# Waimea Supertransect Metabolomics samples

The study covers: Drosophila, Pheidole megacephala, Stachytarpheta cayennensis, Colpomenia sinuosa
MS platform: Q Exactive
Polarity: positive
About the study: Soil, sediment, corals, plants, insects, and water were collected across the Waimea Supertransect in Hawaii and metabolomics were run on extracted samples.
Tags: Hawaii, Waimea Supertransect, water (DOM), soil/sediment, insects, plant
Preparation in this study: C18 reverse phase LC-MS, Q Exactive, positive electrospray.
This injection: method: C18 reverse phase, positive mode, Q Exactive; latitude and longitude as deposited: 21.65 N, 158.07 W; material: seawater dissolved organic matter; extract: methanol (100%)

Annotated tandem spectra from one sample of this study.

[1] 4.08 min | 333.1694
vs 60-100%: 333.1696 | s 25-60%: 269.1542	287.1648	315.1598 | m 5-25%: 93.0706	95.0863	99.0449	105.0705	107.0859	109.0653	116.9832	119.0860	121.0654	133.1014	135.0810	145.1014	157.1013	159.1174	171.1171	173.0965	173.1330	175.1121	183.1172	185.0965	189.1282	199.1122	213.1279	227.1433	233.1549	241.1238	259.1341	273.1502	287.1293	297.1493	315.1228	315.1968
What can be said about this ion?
Ion formula C19H25O5+; adduct and structure open.
Assigned peaks: 333.1696 precursor; 315.1598 C19H23O4+; 297.1493 C19H21O3+; 287.1648 C18H23O3+; 287.1293 C17H19O4+; 273.1502 C17H21O3+; 269.1542 C18H21O2+; 259.1341 C16H19O3+; 241.1238 C16H17O2+; 233.1549 C15H21O2+; 227.1433 C16H19O+; 213.1279 C15H17O+; 199.1122 C14H15O+; 189.1282 C13H17O+; 185.0965 C13H13O+; 183.1172 C14H15+; 175.1121 C12H15O+; 173.1330 C13H17+; 173.0965 C12H13O+; 171.1171 C13H15+; 159.1174 C12H15+; 157.1013 C12H13+; 145.1014 C11H13+; 135.0810 C9H11O+; 133.1014 C10H13+; 121.0654 C8H9O+; 119.0860 C9H11+; 116.9832 C3HO5+; 109.0653 C7H9O+; 107.0859 C8H11+; 105.0705 C8H9+; 99.0449 C5H7O2+; 95.0863 C7H11+; 93.0706 C7H9+

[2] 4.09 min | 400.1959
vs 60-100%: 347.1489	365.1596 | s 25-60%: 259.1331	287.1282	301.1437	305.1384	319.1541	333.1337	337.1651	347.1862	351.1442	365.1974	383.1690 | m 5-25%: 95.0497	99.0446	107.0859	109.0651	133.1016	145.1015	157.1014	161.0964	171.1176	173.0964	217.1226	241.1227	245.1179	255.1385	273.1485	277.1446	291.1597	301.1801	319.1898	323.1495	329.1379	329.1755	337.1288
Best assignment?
Likely formula C19H26O8 ([M+NH4]+, ion C19H30NO8+).
Assigned peaks: 365.1596 C19H25O7+; 351.1442 C18H23O7+; 337.1651 C18H25O6+; 337.1288 C17H21O7+; 333.1337 C18H21O6+; 323.1495 C17H23O6+; 319.1541 C18H23O5+; 305.1384 C17H21O5+; 301.1437 C18H21O4+; 291.1597 C17H23O4+; 287.1282 C17H19O4+; 277.1446 C16H21O4+; 273.1485 C17H21O3+; 259.1331 C16H19O3+; 255.1385 C17H19O2+; 241.1227 C16H17O2+; 217.1226 C14H17O2+; 173.0964 C12H13O+; 171.1176 C13H15+; 161.0964 C11H13O+; 157.1014 C12H13+; 145.1015 C11H13+; 133.1016 C10H13+; 109.0651 C7H9O+; 107.0859 C8H11+; 99.0446 C5H7O2+; 95.0497 C6H7O+

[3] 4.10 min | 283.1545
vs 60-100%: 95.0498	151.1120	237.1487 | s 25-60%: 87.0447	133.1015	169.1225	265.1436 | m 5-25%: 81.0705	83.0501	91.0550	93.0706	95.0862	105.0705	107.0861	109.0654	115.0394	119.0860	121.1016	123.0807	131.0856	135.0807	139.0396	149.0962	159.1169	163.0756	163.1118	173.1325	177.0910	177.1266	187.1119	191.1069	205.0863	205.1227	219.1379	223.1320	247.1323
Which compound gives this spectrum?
Likely formula C15H22O5 ([M+H]+, ion C15H23O5+).
Possible structures for C15H22O5 [M+H]+ (probability): artemisinin, CC1CCC2C(C)C(=O)OC3OC4(C)CCC1C32OO4: 0.09; CC1CCC2CC(=O)OC3(C)OC4(C)CCC1C23OO4: 0.05; CCC1C(=O)OC2OC3(C)CCC4CCCC1C42OO3: 0.05; something else: 0.81
Assigned peaks: 265.1436 C15H21O4+; 237.1487 C14H21O3+; 205.1227 C13H17O2+; 205.0863 C12H13O3+; 191.1069 C12H15O2+; 187.1119 C13H15O+; 177.0910 C11H13O2+; 173.1325 C13H17+; 169.1225 C10H17O2+; 163.1118 C11H15O+; 163.0756 C10H11O2+; 159.1169 C12H15+; 151.1120 C10H15O+; 149.0962 C10H13O+; 139.0396 C7H7O3+; 135.0807 C9H11O+; 133.1015 C10H13+; 131.0856 C10H11+; 123.0807 C8H11O+; 121.1016 C9H13+; 119.0860 C9H11+; 115.0394 C5H7O3+; 109.0654 C7H9O+; 107.0861 C8H11+; 105.0705 C8H9+; 95.0862 C7H11+; 95.0498 C6H7O+; 93.0706 C7H9+; 91.0550 C7H7+; 87.0447 C4H7O2+; 83.0501 C5H7O+; 81.0705 C6H9+

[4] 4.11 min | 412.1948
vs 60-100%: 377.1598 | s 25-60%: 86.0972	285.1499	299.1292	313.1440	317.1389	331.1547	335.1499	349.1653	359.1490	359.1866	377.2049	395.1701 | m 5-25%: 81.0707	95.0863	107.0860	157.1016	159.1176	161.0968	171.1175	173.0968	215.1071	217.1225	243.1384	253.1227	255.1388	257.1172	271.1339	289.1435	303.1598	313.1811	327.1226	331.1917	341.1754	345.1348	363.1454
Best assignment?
Ion formula C20H30NO8+; adduct and structure open.
Assigned peaks: 395.1701 C20H27O8+; 377.1598 C20H25O7+; 363.1454 C19H23O7+; 359.1490 C20H23O6+; 349.1653 C19H25O6+; 345.1348 C19H21O6+; 335.1499 C18H23O6+; 331.1547 C19H23O5+; 317.1389 C18H21O5+; 313.1440 C19H21O4+; 303.1598 C18H23O4+; 299.1292 C18H19O4+; 289.1435 C17H21O4+; 285.1499 C18H21O3+; 271.1339 C17H19O3+; 255.1388 C17H19O2+; 253.1227 C17H17O2+; 243.1384 C16H19O2+; 217.1225 C14H17O2+; 215.1071 C14H15O2+; 173.0968 C12H13O+; 171.1175 C13H15+; 161.0968 C11H13O+; 159.1176 C12H15+; 157.1016 C12H13+; 107.0860 C8H11+; 95.0863 C7H11+; 81.0707 C6H9+

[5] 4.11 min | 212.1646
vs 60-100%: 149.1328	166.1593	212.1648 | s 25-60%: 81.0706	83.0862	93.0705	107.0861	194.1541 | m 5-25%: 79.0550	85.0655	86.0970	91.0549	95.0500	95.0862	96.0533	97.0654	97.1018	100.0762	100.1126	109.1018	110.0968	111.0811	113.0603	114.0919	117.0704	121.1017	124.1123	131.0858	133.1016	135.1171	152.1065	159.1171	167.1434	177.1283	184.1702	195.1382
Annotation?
Ion formula C12H22NO2+; adduct and structure open.
Assigned peaks: 212.1648 precursor; 195.1382 C12H19O2+; 194.1541 C12H20NO+; 184.1702 C11H22NO+; 177.1283 C12H17O+; 167.1434 C11H19O+; 166.1593 C11H20N+; 159.1171 C12H15+; 149.1328 C11H17+; 135.1171 C10H15+; 133.1016 C10H13+; 131.0858 C10H11+; 124.1123 C8H14N+; 121.1017 C9H13+; 117.0704 C9H9+; 114.0919 C6H12NO+; 113.0603 C6H9O2+; 111.0811 C7H11O+; 110.0968 C7H12N+; 109.1018 C8H13+; 107.0861 C8H11+; 100.1126 C6H14N+; 100.0762 C5H10NO+; 97.1018 C7H13+; 97.0654 C6H9O+; 95.0862 C7H11+; 95.0500 C6H7O+; 93.0705 C7H9+; 91.0549 C7H7+; 86.0970 C5H12N+; 85.0655 C5H9O+; 83.0862 C6H11+; 81.0706 C6H9+; 79.0550 C6H7+

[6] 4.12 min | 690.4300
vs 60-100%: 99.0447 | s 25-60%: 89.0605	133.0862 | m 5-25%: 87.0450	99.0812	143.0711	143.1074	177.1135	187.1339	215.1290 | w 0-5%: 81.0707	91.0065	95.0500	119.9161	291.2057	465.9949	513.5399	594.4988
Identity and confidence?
Likely formula C31H60O15 ([M+NH4]+, ion C31H64NO15+). Class: Organooxygen compounds.
Possible structures for C31H60O15 [M+NH4]+ (probability): C#CCOCCOCCOCCOCCOCCOCCOCCOCCOCCOCCOCCOCCOCCOCCO: 0.19; C=CC(=O)OCCOCCOCCOCCOCCOCCOCCOCCOCCOCCOCCOCCOCCOCC: 0.06; something else: 0.75
Assigned peaks: 215.1290 C11H19O4+; 187.1339 C10H19O3+; 177.1135 C8H17O4+; 143.1074 C8H15O2+; 143.0711 C7H11O3+; 133.0862 C6H13O3+; 99.0812 C6H11O+; 99.0447 C5H7O2+; 89.0605 C4H9O2+; 87.0450 C4H7O2+; 81.0707 C6H9+

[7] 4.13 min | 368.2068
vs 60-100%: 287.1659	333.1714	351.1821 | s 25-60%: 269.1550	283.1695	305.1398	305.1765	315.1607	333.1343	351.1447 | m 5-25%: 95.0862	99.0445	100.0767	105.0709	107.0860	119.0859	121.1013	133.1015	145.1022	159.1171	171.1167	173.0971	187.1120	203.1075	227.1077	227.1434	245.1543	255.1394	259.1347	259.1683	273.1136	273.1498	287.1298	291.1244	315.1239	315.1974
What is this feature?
Likely formula C19H26O6 ([M+NH4]+, ion C19H30NO6+).
Assigned peaks: 351.1821 C19H27O6+; 333.1714 C19H25O5+; 315.1607 C19H23O4+; 305.1765 C18H25O4+; 305.1398 C17H21O5+; 291.1244 C16H19O5+; 287.1659 C18H23O3+; 287.1298 C17H19O4+; 273.1498 C17H21O3+; 273.1136 C16H17O4+; 269.1550 C18H21O2+; 259.1347 C16H19O3+; 255.1394 C17H19O2+; 245.1543 C16H21O2+; 227.1434 C16H19O+; 203.1075 C13H15O2+; 187.1120 C13H15O+; 173.0971 C12H13O+; 171.1167 C13H15+; 159.1171 C12H15+; 145.1022 C11H13+; 133.1015 C10H13+; 121.1013 C9H13+; 119.0859 C9H11+; 107.0860 C8H11+; 105.0709 C8H9+; 99.0445 C5H7O2+; 95.0862 C7H11+

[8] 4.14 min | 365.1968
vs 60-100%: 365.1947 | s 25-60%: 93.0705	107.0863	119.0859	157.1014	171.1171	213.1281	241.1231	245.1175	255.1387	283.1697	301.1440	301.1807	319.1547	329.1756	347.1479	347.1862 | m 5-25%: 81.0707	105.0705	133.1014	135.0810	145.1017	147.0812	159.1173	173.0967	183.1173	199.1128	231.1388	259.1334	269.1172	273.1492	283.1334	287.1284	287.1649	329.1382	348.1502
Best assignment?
Unknown.

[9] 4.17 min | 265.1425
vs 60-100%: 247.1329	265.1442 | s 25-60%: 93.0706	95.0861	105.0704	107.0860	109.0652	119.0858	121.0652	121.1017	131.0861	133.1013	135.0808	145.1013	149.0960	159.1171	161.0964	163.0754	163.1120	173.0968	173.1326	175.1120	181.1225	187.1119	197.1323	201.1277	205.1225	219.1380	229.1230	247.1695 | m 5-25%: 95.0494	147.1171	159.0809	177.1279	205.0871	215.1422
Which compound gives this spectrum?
Ion formula C15H21O4+; adduct and structure open.
Assigned peaks: 265.1442 precursor; 247.1329 C15H19O3+; 229.1230 C15H17O2+; 219.1380 C14H19O2+; 205.1225 C13H17O2+; 205.0871 C12H13O3+; 201.1277 C14H17O+; 187.1119 C13H15O+; 181.1225 C11H17O2+; 177.1279 C12H17O+; 175.1120 C12H15O+; 173.1326 C13H17+; 173.0968 C12H13O+; 163.1120 C11H15O+; 163.0754 C10H11O2+; 161.0964 C11H13O+; 159.1171 C12H15+; 159.0809 C11H11O+; 149.0960 C10H13O+; 147.1171 C11H15+; 145.1013 C11H13+; 135.0808 C9H11O+; 133.1013 C10H13+; 131.0861 C10H11+; 121.1017 C9H13+; 121.0652 C8H9O+; 119.0858 C9H11+; 109.0652 C7H9O+; 107.0860 C8H11+; 105.0704 C8H9+; 95.0861 C7H11+; 95.0494 C6H7O+; 93.0706 C7H9+

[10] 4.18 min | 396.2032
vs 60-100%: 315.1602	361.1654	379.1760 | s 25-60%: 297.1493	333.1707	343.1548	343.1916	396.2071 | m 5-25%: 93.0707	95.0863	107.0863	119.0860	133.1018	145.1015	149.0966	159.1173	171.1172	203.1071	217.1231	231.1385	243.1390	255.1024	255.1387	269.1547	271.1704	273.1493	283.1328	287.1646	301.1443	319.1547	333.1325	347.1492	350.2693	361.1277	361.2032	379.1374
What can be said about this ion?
Likely formula C20H26O7 ([M+NH4]+, ion C20H30NO7+).
Assigned peaks: 396.2071 precursor; 379.1760 C20H27O7+; 361.1654 C20H25O6+; 347.1492 C19H23O6+; 343.1548 C20H23O5+; 333.1707 C19H25O5+; 319.1547 C18H23O5+; 315.1602 C19H23O4+; 301.1443 C18H21O4+; 297.1493 C19H21O3+; 287.1646 C18H23O3+; 273.1493 C17H21O3+; 271.1704 C18H23O2+; 269.1547 C18H21O2+; 255.1387 C17H19O2+; 243.1390 C16H19O2+; 231.1385 C15H19O2+; 217.1231 C14H17O2+; 203.1071 C13H15O2+; 171.1172 C13H15+; 159.1173 C12H15+; 149.0966 C10H13O+; 145.1015 C11H13+; 133.1018 C10H13+; 119.0860 C9H11+; 107.0863 C8H11+; 95.0863 C7H11+; 93.0707 C7H9+

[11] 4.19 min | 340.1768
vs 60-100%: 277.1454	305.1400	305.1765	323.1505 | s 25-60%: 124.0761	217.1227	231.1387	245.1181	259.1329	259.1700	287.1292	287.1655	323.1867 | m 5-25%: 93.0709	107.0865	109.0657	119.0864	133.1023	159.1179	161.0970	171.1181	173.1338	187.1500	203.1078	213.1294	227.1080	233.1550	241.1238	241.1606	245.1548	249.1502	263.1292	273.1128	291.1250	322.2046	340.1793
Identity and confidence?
Ion formula C17H26NO6+; adduct and structure open.
Assigned peaks: 340.1793 precursor; 323.1505 C17H23O6+; 305.1400 C17H21O5+; 291.1250 C16H19O5+; 287.1292 C17H19O4+; 277.1454 C16H21O4+; 273.1128 C16H17O4+; 263.1292 C15H19O4+; 259.1329 C16H19O3+; 249.1502 C15H21O3+; 245.1548 C16H21O2+; 245.1181 C15H17O3+; 241.1238 C16H17O2+; 233.1550 C15H21O2+; 231.1387 C15H19O2+; 227.1080 C15H15O2+; 217.1227 C14H17O2+; 203.1078 C13H15O2+; 173.1338 C13H17+; 171.1181 C13H15+; 161.0970 C11H13O+; 159.1179 C12H15+; 133.1023 C10H13+; 119.0864 C9H11+; 109.0657 C7H9O+; 107.0865 C8H11+; 93.0709 C7H9+

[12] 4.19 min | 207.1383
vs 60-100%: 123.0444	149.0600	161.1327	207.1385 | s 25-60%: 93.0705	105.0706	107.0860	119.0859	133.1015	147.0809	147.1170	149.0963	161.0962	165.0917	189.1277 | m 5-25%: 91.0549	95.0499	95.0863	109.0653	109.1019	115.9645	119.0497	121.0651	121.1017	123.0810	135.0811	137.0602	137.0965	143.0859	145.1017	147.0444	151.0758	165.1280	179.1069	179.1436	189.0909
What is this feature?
Ion formula C13H19O2+; adduct and structure open.
Assigned peaks: 207.1385 precursor; 189.1277 C13H17O+; 179.1436 C12H19O+; 179.1069 C11H15O2+; 165.1280 C11H17O+; 165.0917 C10H13O2+; 161.1327 C12H17+; 161.0962 C11H13O+; 151.0758 C9H11O2+; 149.0963 C10H13O+; 149.0600 C9H9O2+; 147.1170 C11H15+; 147.0809 C10H11O+; 145.1017 C11H13+; 143.0859 C11H11+; 137.0965 C9H13O+; 137.0602 C8H9O2+; 135.0811 C9H11O+; 133.1015 C10H13+; 123.0810 C8H11O+; 123.0444 C7H7O2+; 121.1017 C9H13+; 121.0651 C8H9O+; 119.0859 C9H11+; 119.0497 C8H7O+; 109.1019 C8H13+; 109.0653 C7H9O+; 107.0860 C8H11+; 105.0706 C8H9+; 95.0863 C7H11+; 95.0499 C6H7O+; 93.0705 C7H9+; 91.0549 C7H7+

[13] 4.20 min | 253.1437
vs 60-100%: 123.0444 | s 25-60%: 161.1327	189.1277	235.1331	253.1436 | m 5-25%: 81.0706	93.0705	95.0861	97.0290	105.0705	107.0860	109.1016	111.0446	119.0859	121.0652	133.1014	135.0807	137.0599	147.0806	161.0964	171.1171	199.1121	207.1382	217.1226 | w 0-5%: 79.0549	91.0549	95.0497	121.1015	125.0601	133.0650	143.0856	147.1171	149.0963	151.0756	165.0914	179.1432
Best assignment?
Ion formula C14H21O4+; adduct and structure open.
Assigned peaks: 253.1436 precursor; 235.1331 C14H19O3+; 217.1226 C14H17O2+; 207.1382 C13H19O2+; 199.1121 C14H15O+; 189.1277 C13H17O+; 171.1171 C13H15+; 161.1327 C12H17+; 161.0964 C11H13O+; 151.0756 C9H11O2+; 147.0806 C10H11O+; 137.0599 C8H9O2+; 135.0807 C9H11O+; 133.1014 C10H13+; 133.0650 C9H9O+; 123.0444 C7H7O2+; 121.1015 C9H13+; 121.0652 C8H9O+; 119.0859 C9H11+; 111.0446 C6H7O2+; 109.1016 C8H13+; 107.0860 C8H11+; 105.0705 C8H9+; 97.0290 C5H5O2+; 95.0861 C7H11+; 95.0497 C6H7O+; 93.0705 C7H9+; 81.0706 C6H9+; 79.0549 C6H7+

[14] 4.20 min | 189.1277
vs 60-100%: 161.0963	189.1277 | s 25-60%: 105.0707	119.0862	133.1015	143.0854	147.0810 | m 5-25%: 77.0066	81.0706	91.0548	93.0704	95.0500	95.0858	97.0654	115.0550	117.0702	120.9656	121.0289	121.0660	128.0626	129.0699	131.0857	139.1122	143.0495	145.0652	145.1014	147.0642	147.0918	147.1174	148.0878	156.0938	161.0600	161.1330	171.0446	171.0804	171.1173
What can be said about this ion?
Ion formula C13H17O+; adduct and structure open. Co-elutes with 12, which gives this ion as a fragment: possibly formed in the source.
Assigned peaks: 189.1277 precursor; 171.1173 C13H15+; 161.1330 C12H17+; 161.0963 C11H13O+; 156.0938 C12H12+•; 147.1174 C11H15+; 147.0810 C10H11O+; 145.1014 C11H13+; 145.0652 C10H9O+; 143.0854 C11H11+; 139.1122 C9H15O+; 133.1015 C10H13+; 131.0857 C10H11+; 129.0699 C10H9+; 128.0626 C10H8+•; 121.0660 C8H9O+; 119.0862 C9H11+; 117.0702 C9H9+; 115.0550 C9H7+; 105.0707 C8H9+; 97.0654 C6H9O+; 95.0858 C7H11+; 95.0500 C6H7O+; 93.0704 C7H9+; 91.0548 C7H7+; 81.0706 C6H9+

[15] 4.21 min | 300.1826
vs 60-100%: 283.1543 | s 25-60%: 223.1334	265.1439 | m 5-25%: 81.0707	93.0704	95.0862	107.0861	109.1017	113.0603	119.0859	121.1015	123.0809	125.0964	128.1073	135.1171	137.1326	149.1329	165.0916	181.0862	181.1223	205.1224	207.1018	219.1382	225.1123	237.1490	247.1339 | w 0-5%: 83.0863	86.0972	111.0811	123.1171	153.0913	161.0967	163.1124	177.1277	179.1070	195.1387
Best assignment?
Ion formula C15H26NO5+; adduct and structure open.
Assigned peaks: 283.1543 C15H23O5+; 265.1439 C15H21O4+; 247.1339 C15H19O3+; 237.1490 C14H21O3+; 225.1123 C12H17O4+; 223.1334 C13H19O3+; 219.1382 C14H19O2+; 207.1018 C12H15O3+; 205.1224 C13H17O2+; 181.1223 C11H17O2+; 181.0862 C10H13O3+; 179.1070 C11H15O2+; 177.1277 C12H17O+; 165.0916 C10H13O2+; 163.1124 C11H15O+; 149.1329 C11H17+; 137.1326 C10H17+; 135.1171 C10H15+; 125.0964 C8H13O+; 123.1171 C9H15+; 123.0809 C8H11O+; 121.1015 C9H13+; 119.0859 C9H11+; 113.0603 C6H9O2+; 111.0811 C7H11O+; 109.1017 C8H13+; 107.0861 C8H11+; 95.0862 C7H11+; 93.0704 C7H9+; 83.0863 C6H11+; 81.0707 C6H9+

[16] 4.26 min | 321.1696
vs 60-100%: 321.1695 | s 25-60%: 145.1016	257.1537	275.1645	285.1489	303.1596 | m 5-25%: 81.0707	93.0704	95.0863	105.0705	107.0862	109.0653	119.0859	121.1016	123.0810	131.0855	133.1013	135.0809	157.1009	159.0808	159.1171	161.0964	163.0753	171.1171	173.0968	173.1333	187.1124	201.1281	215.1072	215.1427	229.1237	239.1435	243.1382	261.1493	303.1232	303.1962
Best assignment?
Ion formula C18H25O5+; adduct and structure open.
Assigned peaks: 321.1695 precursor; 303.1596 C18H23O4+; 285.1489 C18H21O3+; 275.1645 C17H23O3+; 261.1493 C16H21O3+; 257.1537 C17H21O2+; 243.1382 C16H19O2+; 239.1435 C17H19O+; 229.1237 C15H17O2+; 215.1072 C14H15O2+; 201.1281 C14H17O+; 187.1124 C13H15O+; 173.1333 C13H17+; 173.0968 C12H13O+; 171.1171 C13H15+; 163.0753 C10H11O2+; 161.0964 C11H13O+; 159.1171 C12H15+; 159.0808 C11H11O+; 157.1009 C12H13+; 145.1016 C11H13+; 135.0809 C9H11O+; 133.1013 C10H13+; 131.0855 C10H11+; 123.0810 C8H11O+; 121.1016 C9H13+; 119.0859 C9H11+; 109.0653 C7H9O+; 107.0862 C8H11+; 105.0705 C8H9+; 95.0863 C7H11+; 93.0704 C7H9+; 81.0707 C6H9+

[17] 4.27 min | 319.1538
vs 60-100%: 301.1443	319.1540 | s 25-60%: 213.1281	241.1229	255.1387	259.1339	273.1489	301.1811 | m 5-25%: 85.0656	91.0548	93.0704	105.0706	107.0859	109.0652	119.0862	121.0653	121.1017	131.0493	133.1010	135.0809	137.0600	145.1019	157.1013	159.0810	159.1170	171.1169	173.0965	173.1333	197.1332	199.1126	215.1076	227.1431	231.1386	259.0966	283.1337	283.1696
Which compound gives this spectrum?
Ion formula C18H23O5+; adduct and structure open.
Assigned peaks: 319.1540 precursor; 301.1443 C18H21O4+; 283.1337 C18H19O3+; 273.1489 C17H21O3+; 259.1339 C16H19O3+; 259.0966 C15H15O4+; 255.1387 C17H19O2+; 241.1229 C16H17O2+; 231.1386 C15H19O2+; 227.1431 C16H19O+; 215.1076 C14H15O2+; 213.1281 C15H17O+; 199.1126 C14H15O+; 197.1332 C15H17+; 173.1333 C13H17+; 173.0965 C12H13O+; 171.1169 C13H15+; 159.1170 C12H15+; 159.0810 C11H11O+; 157.1013 C12H13+; 145.1019 C11H13+; 137.0600 C8H9O2+; 135.0809 C9H11O+; 133.1010 C10H13+; 131.0493 C9H7O+; 121.1017 C9H13+; 121.0653 C8H9O+; 119.0862 C9H11+; 109.0652 C7H9O+; 107.0859 C8H11+; 105.0706 C8H9+; 93.0704 C7H9+; 91.0548 C7H7+; 85.0656 C5H9O+

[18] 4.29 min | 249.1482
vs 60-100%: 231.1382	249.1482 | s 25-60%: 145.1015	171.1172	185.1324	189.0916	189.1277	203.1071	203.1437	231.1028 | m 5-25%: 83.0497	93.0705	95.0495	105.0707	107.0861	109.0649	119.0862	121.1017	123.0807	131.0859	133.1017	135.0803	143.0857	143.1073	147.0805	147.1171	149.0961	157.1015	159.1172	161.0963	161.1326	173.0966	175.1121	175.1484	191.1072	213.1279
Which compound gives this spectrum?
Ion formula C15H21O3+; adduct and structure open. Class: Prenol lipids.
Assigned peaks: 249.1482 precursor; 231.1382 C15H19O2+; 213.1279 C15H17O+; 203.1437 C14H19O+; 203.1071 C13H15O2+; 191.1072 C12H15O2+; 189.1277 C13H17O+; 189.0916 C12H13O2+; 185.1324 C14H17+; 175.1484 C13H19+; 175.1121 C12H15O+; 173.0966 C12H13O+; 171.1172 C13H15+; 161.1326 C12H17+; 161.0963 C11H13O+; 159.1172 C12H15+; 157.1015 C12H13+; 149.0961 C10H13O+; 147.1171 C11H15+; 147.0805 C10H11O+; 145.1015 C11H13+; 143.1073 C8H15O2+; 143.0857 C11H11+; 135.0803 C9H11O+; 133.1017 C10H13+; 131.0859 C10H11+; 123.0807 C8H11O+; 121.1017 C9H13+; 119.0862 C9H11+; 109.0649 C7H9O+; 107.0861 C8H11+; 105.0707 C8H9+; 95.0495 C6H7O+; 93.0705 C7H9+; 83.0497 C5H7O+
